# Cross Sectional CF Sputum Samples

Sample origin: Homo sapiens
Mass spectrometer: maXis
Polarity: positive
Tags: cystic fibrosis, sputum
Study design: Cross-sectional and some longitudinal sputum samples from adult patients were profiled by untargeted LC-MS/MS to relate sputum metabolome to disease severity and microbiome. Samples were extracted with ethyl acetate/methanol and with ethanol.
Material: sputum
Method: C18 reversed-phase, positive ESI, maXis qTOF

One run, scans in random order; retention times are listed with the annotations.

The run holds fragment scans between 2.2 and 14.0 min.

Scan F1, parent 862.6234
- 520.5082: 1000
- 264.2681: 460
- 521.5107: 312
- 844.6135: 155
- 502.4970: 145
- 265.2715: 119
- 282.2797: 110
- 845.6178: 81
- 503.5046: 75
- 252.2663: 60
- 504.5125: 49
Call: C46H87NO13, [M+H]+: Hex2Cer 18:1;O2/16:0 or an isomer (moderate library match). (dihexosylceramide). tR 10.4 min.
Fragment ions: 264.2681: C18H34N+; 282.2797: C18H36NO+; 502.4970: C34H64NO+; 504.5125: C34H66NO+; 520.5082: C34H66NO2+; 844.6135: C46H86NO12+ loss of H2O

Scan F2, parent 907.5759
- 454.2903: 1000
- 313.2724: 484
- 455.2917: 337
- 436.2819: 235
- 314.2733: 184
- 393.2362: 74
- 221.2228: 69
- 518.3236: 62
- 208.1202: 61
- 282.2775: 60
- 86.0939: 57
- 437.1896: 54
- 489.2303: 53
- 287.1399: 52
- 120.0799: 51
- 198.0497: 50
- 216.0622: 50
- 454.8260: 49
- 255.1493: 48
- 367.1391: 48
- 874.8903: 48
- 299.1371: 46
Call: Composition C42H89N2O14P2+; not identified further. Likely class: Glycerophospholipids. Confidence 1.00. tR 6.7 min.
Fragment ions: 120.0799: C8H10N+; 216.0622: C5H15NO6P+; 282.2775: C18H36NO+; 313.2724: C19H37O3+; 454.2903: C21H45NO7P+

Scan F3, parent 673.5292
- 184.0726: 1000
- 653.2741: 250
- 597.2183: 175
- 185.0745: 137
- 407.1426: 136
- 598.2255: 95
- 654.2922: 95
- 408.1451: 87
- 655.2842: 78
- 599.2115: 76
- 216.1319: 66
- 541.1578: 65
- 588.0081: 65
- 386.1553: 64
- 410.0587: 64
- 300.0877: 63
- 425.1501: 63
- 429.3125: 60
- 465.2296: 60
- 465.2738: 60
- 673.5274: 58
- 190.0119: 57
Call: Fragments are those of a sphingomyelin. Mass fits SM 32:2;O2, C37H73N2O6P, as [M+H]+. Only the total of carbons and double bonds is known. tR 9.2 min.
Fragment ions: 429.3125: C24H46O4P+; 673.5274: C37H74N2O6P+ (precursor)

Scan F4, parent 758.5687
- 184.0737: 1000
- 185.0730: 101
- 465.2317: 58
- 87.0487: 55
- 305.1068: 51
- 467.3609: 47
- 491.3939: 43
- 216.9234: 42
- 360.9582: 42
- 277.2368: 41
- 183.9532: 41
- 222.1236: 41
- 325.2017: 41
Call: Lipid: PC 34:2 (C42H80NO8P, [M+H]+). Only the total of carbons and double bonds is known. tR 10.6 min.
Fragment ions: 277.2368: C15H33O4+; 325.2017: C18H29O5+

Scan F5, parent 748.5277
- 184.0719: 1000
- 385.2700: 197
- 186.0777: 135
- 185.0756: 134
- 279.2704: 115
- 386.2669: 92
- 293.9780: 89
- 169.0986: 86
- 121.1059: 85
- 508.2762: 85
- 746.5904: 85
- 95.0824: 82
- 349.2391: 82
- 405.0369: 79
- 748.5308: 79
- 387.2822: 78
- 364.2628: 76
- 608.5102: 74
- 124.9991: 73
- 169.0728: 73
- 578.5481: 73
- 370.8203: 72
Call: Tentative composition C43H75NO7P+. Likely class: Glycerophospholipids. Confidence 0.81. tR 8.2 min.
Fragment ions: 124.9991: C2H6O4P+; 169.0986: C6H18O3P+; 349.2391: C21H33O4+; 385.2700: C18H42O6P+; 578.5481: C37H72NO3+ loss of C6H3O4P; 748.5308: C43H75NO7P+ (precursor)

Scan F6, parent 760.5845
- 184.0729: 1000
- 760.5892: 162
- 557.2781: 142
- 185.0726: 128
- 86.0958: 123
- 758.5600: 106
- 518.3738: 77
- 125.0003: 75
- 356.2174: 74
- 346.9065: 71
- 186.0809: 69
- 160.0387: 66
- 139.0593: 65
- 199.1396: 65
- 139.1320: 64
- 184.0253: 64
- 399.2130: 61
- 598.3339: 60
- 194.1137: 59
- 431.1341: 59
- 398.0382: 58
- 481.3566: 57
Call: PC 34:1, C42H82NO8P, [M+H]+; phosphatidylcholine by its class-specific fragments. Only the total of carbons and double bonds is known. tR 7.7 min.
Fragment ions: 86.0958: C5H12N+; 125.0003: C2H6O4P+; 139.0593: C4H11O5+; 160.0387: C9H6NO2+; 184.0253: C7H6NO5+; 356.2174: C15H35NO6P+; 760.5892: C42H83NO8P+ (precursor)

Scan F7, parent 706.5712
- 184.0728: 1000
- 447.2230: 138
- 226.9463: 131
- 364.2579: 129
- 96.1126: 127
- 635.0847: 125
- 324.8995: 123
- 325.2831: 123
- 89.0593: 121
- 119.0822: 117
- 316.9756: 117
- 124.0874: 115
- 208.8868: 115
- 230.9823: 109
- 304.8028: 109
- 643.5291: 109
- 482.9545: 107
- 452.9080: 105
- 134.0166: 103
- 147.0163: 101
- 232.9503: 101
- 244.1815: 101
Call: Lipid: PC O-31:0 (C39H80NO7P, [M+H]+). tR 11.6 min.

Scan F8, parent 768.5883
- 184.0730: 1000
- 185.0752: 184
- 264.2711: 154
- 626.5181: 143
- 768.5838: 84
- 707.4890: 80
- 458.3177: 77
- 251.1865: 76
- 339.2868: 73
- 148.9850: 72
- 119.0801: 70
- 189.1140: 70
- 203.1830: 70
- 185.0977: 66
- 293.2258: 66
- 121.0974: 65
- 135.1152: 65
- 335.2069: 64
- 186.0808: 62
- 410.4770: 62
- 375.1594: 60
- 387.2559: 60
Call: Lipid: PC O-36:4 (C44H82NO7P, [M+H]+). tR 8.7 min.

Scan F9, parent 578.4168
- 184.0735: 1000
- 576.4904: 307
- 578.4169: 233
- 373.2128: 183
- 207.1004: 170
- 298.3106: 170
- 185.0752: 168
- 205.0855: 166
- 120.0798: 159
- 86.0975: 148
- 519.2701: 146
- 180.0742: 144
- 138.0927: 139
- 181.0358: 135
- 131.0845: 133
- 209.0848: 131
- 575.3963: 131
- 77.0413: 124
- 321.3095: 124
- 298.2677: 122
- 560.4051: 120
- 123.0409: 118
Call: Lipid: LPC 22:1 (C30H60NO7P, [M+H]+). Double-bond position and branching are not determined. tR 8.3 min.
Fragment ions: 86.0975: C5H12N+; 120.0798: C8H10N+; 131.0845: C10H11+; 181.0358: C8H7NO4+•; 205.0855: C12H13O3+; 207.1004: C12H15O3+; 298.3106: C19H40NO+; 560.4051: C30H59NO6P+ loss of H2O; 578.4169: C30H61NO7P+ (precursor)

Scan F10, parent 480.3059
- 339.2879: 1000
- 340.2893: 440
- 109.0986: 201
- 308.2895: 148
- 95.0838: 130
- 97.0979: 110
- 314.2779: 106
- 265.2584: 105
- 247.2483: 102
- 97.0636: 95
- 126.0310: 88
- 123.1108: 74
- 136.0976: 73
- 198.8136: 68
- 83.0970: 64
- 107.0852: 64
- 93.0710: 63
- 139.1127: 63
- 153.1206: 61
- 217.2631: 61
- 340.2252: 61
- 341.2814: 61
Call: LPE 18:1, C23H46NO7P, [M+H]+; lysophosphatidylethanolamine by its class-specific fragments. Double-bond position and branching are not determined. tR 6.7 min.
Fragment ions: 93.0710: C7H9+; 97.0636: C6H9O+; 107.0852: C8H11+; 126.0310: C2H9NO3P+; 136.0976: C5H14NO3+; 139.1127: C9H15O+; 339.2879: C21H39O3+ loss of C2H8NO4P; 340.2252: C15H35NO5P+ loss of C8H12O2
